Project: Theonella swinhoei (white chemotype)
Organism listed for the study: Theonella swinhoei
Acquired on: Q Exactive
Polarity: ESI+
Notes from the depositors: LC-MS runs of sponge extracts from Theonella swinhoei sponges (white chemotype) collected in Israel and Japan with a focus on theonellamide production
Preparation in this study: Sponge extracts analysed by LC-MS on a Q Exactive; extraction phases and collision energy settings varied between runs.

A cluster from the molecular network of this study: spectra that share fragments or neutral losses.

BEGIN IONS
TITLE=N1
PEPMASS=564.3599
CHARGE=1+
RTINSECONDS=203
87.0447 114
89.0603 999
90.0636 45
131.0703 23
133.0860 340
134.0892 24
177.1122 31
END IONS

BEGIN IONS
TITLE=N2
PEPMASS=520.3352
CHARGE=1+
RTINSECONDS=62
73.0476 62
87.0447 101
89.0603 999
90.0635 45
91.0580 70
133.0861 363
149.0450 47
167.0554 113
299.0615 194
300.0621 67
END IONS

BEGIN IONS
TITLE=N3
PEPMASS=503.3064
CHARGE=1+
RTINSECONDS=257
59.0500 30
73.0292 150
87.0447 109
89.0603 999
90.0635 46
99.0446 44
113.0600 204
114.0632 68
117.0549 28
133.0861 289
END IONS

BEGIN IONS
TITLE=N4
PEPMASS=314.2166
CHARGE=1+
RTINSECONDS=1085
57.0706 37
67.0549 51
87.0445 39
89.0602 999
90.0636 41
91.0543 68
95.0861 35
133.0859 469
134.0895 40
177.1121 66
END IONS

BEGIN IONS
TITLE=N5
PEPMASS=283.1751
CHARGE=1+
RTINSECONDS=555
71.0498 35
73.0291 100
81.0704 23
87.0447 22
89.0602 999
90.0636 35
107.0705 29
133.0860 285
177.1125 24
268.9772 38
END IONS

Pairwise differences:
N3 to N1: +61.0535, +C2H7NO
N5 to N1: +281.1848, +C12H27NO6
N2 to N1: +44.0247, +C2H4O
N5 to N4: +31.0415, +CH5N

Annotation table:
N1: Assigned ions: 177.1122 C8H17O4+, 131.0703 C6H11O3+, 89.0603 C4H9O2+, 87.0447 C4H7O2+. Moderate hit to dodecaethylene glycol, OCCOCCOCCOCCOCCOCCOCCOCCOCCOCCOCCOCCO; C24H50O13 as [M+NH4]+. The formula is firmer than the structure.
N3: Formula C22H46O12, ion [M+H]+. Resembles undecaethylene glycol (OCCOCCOCCOCCOCCOCCOCCOCCOCCOCCOCCO) but not peak for peak; possibly an isomer.
N5: Tentative: Hexaethylene glycol (C12H26O7, [M+H]+), C(COCCOCCOCCOCCO)OCCO, or a close isomer.
N2: [M+NH4]+ of C22H46O12. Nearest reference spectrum undecaethylene glycol, OCCOCCOCCOCCOCCOCCOCCOCCOCCOCCOCCO; the fit is partial, so an isomer is as likely.
N4: Likely formula C13H28O7 ([M+NH4]+, ion C13H32NO7+).
